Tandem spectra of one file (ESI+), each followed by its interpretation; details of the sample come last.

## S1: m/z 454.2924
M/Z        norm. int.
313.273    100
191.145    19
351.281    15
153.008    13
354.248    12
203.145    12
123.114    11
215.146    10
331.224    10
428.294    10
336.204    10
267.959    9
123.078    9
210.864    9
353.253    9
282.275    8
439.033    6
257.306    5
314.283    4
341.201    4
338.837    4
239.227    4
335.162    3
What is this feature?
[M+H]+ of LPE 16:0, C21H44NO7P (rule-based lipid annotation). Elutes at 5.9 min.
Peaks:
- 313.273 = C19H37O3+
- 203.145 = C14H19O+

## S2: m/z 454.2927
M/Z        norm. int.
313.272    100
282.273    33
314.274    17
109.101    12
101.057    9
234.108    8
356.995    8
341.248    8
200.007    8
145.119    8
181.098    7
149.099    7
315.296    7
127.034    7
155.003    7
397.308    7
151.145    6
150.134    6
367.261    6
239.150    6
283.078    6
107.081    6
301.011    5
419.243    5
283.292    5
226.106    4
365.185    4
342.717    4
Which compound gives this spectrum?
lysophosphatidylethanolamine; LPE 16:0; C21H44NO7P; [M+H]+. The spectrum gives chain length, not branching or attachment site. Elutes at 6.0 min.
Peaks:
- 367.261 = C18H40O5P+ (C3H5NO2 lost)
- 313.272 = C19H37O3+
- 226.106 = C11H16NO4+
- 181.098 = C7H18O3P+
- 109.101 = C8H13+

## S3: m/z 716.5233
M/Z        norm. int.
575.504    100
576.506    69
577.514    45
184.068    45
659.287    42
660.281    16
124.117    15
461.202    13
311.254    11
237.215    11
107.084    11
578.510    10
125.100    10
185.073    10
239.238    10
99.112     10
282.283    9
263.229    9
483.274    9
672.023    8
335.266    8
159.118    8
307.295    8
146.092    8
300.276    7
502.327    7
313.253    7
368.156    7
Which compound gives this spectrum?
The ion is C39H75NO8P+. Likely class: Glycerophospholipids. Confidence 0.99. Elutes at 7.6 min.
Peaks:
- 576.506 = C33H71NO4P+
- 575.504 = C37H67O4+
- 502.327 = C26H49NO6P+
- 313.253 = C22H33O+
- 239.238 = C16H31O+

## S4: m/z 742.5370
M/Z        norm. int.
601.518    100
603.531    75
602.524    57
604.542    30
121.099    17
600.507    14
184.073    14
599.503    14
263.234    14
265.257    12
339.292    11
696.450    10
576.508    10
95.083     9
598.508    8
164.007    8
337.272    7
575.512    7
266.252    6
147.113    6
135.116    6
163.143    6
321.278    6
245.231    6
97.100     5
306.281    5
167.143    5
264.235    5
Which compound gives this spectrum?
The ion is C41H77NO8P+. Likely class: Glycerophospholipids. Confidence 0.99. Elutes at 8.0 min.
Peaks:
- 602.524 = C35H73NO4P+
- 601.518 = C39H69O4+
- 600.507 = C35H71NO4P+
- 599.503 = C39H67O4+
- 576.508 = C33H71NO4P+
- 337.272 = C21H37O3+
- 321.278 = C21H37O2+
- 306.281 = C20H36NO+
- 184.073 = C5H15NO4P+
- 167.143 = C11H19O+
- 135.116 = C10H15+
- 97.100 = C7H13+

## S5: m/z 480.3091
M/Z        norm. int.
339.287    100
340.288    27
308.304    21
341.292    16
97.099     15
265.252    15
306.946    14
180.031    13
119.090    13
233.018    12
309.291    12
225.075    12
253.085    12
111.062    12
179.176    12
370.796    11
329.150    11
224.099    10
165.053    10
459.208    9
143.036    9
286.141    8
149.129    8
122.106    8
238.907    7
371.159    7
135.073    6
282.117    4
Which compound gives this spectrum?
Level 3: LPE 18:1 | C23H46NO7P | [M+H]+. Double-bond position and branching are not determined. Elutes at 6.2 min.
Peaks:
- 339.287 = C21H39O3+
- 286.141 = C10H25NO6P+
- 265.252 = C18H33O+
- 165.053 = C9H9O3+

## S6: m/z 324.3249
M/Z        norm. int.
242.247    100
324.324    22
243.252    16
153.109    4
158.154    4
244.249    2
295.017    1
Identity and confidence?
C21H42NO+; most likely C21H41NO as [M+H]+. No structure assigned. Confidence 0.96. Elutes at 8.0 min.
Chance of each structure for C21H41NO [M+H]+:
- CCCCCCCCCCCCCCC(=O)NC1CCCCC1 (in silico) 10%
- none of these 90%
Peaks:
- 324.324 = precursor
- 242.247 = C15H32NO+ (C6H10 lost)

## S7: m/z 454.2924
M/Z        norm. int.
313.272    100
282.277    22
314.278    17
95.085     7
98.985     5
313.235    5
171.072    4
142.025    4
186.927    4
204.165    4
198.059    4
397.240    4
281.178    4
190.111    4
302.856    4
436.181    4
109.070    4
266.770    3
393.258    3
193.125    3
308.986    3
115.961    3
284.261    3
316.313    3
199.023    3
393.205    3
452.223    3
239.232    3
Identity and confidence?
lysophosphatidylethanolamine; LPE 16:0; C21H44NO7P; [M+H]+. Elutes at 6.0 min.
Peaks:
- 313.272 = C19H37O3+
- 313.235 = C18H33O4+
- 282.277 = C18H36NO+
- 142.025 = C2H9NO4P+
- 98.985 = H4O4P+
- 95.085 = C7H11+

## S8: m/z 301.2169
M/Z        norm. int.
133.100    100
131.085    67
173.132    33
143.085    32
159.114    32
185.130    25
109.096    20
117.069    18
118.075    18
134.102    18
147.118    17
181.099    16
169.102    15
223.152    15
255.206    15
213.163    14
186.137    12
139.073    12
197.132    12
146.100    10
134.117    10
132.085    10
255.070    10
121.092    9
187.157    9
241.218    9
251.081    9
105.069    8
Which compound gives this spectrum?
The ion is C20H29O2+. Confidence 1.00. Elutes at 6.6 min.
Peaks:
- 213.163 = C16H21+ (C4H8O2 lost)
- 197.132 = C15H17+
- 173.132 = C13H17+
- 169.102 = C13H13+
- 143.085 = C11H11+
- 133.100 = C10H13+
- 131.085 = C10H11+
- 117.069 = C9H9+
- 105.069 = C8H9+

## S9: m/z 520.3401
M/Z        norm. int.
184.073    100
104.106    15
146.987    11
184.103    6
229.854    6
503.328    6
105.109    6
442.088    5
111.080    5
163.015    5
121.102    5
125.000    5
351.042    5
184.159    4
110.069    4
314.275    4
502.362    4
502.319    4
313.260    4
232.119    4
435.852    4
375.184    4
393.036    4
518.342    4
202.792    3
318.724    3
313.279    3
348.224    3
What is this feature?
[M+H]+ of LPC 18:2, C26H50NO7P (rule-based lipid annotation). Elutes at 5.9 min.
Peaks:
- 184.073 = C5H15NO4P+
- 163.015 = C5H8O4P+
- 125.000 = C2H6O4P+
- 121.102 = C9H13+
- 111.080 = C7H11O+
- 104.106 = C5H14NO+

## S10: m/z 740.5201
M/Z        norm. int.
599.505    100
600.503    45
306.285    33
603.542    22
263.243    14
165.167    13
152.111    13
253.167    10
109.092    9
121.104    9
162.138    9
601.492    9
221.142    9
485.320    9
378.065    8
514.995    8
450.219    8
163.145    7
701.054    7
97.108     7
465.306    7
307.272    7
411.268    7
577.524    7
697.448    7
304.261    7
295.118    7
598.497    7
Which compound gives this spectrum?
phosphatidylethanolamine; PE 36:4; C41H74NO8P; [M+H]+. Only the total of carbons and double bonds is known. Elutes at 7.6 min.
Peaks:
- 601.492 = C35H70O5P+
- 599.505 = C39H67O4+
- 598.497 = C35H69NO4P+
- 485.320 = C23H50O8P+
- 411.268 = C23H40O4P+

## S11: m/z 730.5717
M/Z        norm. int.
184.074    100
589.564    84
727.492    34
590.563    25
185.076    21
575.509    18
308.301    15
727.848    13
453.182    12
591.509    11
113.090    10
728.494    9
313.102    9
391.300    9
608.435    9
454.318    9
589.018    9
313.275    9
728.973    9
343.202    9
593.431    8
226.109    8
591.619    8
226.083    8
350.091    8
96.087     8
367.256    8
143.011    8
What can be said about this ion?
Tentative composition C41H81NO7P+. Likely class: Glycerophospholipids. Confidence 0.63. Elutes at 8.7 min.
Peaks:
- 591.509 = C34H72O5P+
- 590.563 = C35H77NO3P+
- 589.564 = C36H78O3P+
- 391.300 = C28H39O+
- 343.202 = C18H32O4P+
- 313.275 = C19H37O3+
- 226.083 = C7H17NO5P+
- 143.011 = C2H8O5P+

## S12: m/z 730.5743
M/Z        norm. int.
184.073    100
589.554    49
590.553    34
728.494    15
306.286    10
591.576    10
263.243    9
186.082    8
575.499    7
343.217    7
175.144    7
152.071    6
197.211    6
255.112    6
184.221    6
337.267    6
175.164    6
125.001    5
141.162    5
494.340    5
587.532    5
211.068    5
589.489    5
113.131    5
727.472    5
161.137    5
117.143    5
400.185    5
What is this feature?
Tentative composition C41H81NO7P+. Likely class: Glycerophospholipids. Confidence 0.84. Elutes at 8.6 min.
Peaks:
- 590.553 = C38H72NO3+
- 589.554 = C39H73O3+
- 575.499 = C37H67O4+
- 255.112 = C13H20O3P+
- 184.073 = C5H15NO4P+
- 152.071 = C8H10NO2+
- 125.001 = C2H6O4P+

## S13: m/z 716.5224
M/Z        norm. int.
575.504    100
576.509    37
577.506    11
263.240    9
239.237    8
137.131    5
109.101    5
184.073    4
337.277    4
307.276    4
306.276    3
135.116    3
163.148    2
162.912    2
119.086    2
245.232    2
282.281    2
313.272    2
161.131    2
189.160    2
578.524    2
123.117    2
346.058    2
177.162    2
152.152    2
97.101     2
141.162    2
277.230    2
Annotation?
PE 34:2, C39H74NO8P, [M+H]+; phosphatidylethanolamine by its class-specific fragments. Sum composition; the individual chains are not resolved. Elutes at 7.7 min.
Peaks:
- 575.504 = C37H67O4+
- 239.237 = C16H31O+
- 109.101 = C8H13+

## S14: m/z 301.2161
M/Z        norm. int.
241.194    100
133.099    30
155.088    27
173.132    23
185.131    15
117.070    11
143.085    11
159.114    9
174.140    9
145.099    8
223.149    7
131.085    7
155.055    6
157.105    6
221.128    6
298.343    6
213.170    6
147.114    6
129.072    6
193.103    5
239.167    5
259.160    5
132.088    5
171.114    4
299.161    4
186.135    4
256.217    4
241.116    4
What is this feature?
The ion is C20H29O2+. Confidence 0.97. Elutes at 6.7 min.
Peaks:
- 241.194 = C18H25+ (C2H4O2 lost)
- 223.149 = C17H19+ (C3H10O2 lost)
- 185.131 = C14H17+
- 173.132 = C13H17+
- 143.085 = C11H11+
- 131.085 = C10H11+
- 117.070 = C9H9+

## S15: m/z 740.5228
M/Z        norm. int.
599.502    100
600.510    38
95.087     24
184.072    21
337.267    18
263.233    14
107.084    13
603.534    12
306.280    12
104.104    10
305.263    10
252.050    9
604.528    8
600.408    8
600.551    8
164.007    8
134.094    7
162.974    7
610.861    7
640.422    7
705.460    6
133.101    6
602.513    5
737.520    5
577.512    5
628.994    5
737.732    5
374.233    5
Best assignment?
The ion is C41H75NO8P+. Likely class: Glycerophospholipids. Confidence 0.99. Elutes at 7.3 min.
Peaks:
- 604.528 = C38H70NO4+
- 603.534 = C39H71O4+
- 600.510 = C35H71NO4P+
- 599.502 = C39H67O4+
- 306.280 = C20H36NO+
- 184.072 = C5H15NO4P+
- 133.101 = C10H13+
- 107.084 = C8H11+
- 95.087 = C7H11+

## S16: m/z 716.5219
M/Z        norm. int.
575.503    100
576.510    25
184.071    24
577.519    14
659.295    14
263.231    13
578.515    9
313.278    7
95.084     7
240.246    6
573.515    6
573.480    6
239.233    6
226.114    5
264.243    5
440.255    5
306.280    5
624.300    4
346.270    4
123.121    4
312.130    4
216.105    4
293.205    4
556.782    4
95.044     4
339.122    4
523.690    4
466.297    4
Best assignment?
The ion is C39H75NO8P+. Confidence 0.98. Elutes at 7.6 min.
Peaks:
- 578.515 = C36H68NO4+
- 577.519 = C37H69O4+
- 576.510 = C33H71NO4P+
- 575.503 = C37H67O4+
- 306.280 = C20H36NO+

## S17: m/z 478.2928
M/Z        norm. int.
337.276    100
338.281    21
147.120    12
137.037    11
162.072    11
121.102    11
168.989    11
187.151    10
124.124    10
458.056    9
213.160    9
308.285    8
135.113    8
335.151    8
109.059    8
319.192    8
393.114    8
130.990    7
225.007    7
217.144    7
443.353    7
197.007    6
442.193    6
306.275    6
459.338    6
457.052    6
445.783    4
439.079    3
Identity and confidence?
[M+H]+ of LPE 18:2, C23H44NO7P (rule-based lipid annotation). Double-bond position and branching are not determined. Elutes at 5.8 min.
Peaks:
- 217.144 = C11H21O4+
- 168.989 = C3H6O6P+
- 130.990 = C4H4O3P+
- 121.102 = C9H13+

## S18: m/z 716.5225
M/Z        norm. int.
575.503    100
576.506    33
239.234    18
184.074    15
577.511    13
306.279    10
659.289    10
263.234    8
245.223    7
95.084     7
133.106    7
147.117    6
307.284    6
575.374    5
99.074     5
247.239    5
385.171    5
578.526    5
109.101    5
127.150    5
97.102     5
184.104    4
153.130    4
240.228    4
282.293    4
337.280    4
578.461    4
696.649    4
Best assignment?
The ion is C39H75NO8P+. Likely class: Glycerophospholipids. Confidence 0.98. Elutes at 7.7 min.
Peaks:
- 575.503 = C37H67O4+
- 575.374 = C30H56O8P+
- 306.279 = C20H36NO+
- 184.074 = C5H15NO4P+
- 147.117 = C11H15+
- 109.101 = C8H13+
- 97.102 = C7H13+

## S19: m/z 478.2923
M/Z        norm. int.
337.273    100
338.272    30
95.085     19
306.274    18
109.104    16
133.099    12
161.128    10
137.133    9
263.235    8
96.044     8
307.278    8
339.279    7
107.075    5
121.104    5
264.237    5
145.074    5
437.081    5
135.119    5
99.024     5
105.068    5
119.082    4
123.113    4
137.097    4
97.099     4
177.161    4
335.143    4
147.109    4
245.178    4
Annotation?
Lipid: LPE 18:2 (C23H44NO7P, [M+H]+). The chain is known only by its carbons and double bonds. Elutes at 5.7 min.
Peaks:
- 337.273 = C21H37O3+
- 263.235 = C18H31O+
- 137.133 = C10H17+
- 137.097 = C9H13O+
- 96.044 = C5H6NO+
- 95.085 = C7H11+

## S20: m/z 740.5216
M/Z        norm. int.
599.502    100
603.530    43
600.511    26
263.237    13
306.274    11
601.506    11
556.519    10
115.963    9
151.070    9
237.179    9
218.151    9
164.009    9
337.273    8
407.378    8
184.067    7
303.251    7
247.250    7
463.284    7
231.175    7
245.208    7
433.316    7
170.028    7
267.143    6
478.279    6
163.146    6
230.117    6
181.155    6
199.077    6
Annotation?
Level 3: PE 36:4 | C41H74NO8P | [M+H]+. Elutes at 7.6 min.
Peaks:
- 600.511 = C35H71NO4P+
- 599.502 = C39H67O4+
- 463.284 = C23H44O7P+
- 337.273 = C21H37O3+
- 303.251 = C17H35O4+
- 263.237 = C18H31O+
- 231.175 = C16H23O+

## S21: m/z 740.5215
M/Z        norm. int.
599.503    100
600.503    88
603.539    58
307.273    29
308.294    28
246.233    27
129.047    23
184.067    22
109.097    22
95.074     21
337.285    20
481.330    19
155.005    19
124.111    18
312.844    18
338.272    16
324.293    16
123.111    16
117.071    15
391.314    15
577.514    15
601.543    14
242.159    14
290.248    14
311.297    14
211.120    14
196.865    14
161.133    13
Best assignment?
PE 36:4, C41H74NO8P, [M+H]+; phosphatidylethanolamine by its class-specific fragments. Elutes at 7.4 min.
Peaks:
- 603.539 = C39H71O4+
- 599.503 = C39H67O4+
- 481.330 = C24H50O7P+
- 337.285 = C18H42O3P+
- 311.297 = C20H39O2+
- 308.294 = C20H38NO+
- 290.248 = C19H32NO+
- 161.133 = C12H17+
- 124.111 = C8H14N+
- 117.071 = C9H9+

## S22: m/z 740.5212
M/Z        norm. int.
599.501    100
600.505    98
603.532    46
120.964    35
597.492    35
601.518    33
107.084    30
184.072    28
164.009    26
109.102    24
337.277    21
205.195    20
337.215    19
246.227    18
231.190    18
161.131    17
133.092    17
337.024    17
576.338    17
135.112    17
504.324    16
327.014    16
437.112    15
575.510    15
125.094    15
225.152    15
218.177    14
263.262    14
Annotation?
The ion is C41H75NO8P+. Likely class: Glycerophospholipids. Confidence 0.97. Elutes at 7.7 min.
Peaks:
- 603.532 = C39H71O4+
- 601.518 = C39H69O4+
- 599.501 = C39H67O4+
- 597.492 = C39H65O4+
- 218.177 = C11H24NO3+
- 205.195 = C15H25+
- 184.072 = C5H15NO4P+
- 164.009 = C4H7NO4P+
- 109.102 = C8H13+
- 107.084 = C8H11+

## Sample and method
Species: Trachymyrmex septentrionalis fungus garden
MS platform: maXis
Material: fungus garden
Method: reverse phase C18, ESI positive, maXis Q-TOF
Latitude and longitude as deposited: 33.08 N, 81.77 W
Extract: dichloromethane-methanol 2:1
Dataset: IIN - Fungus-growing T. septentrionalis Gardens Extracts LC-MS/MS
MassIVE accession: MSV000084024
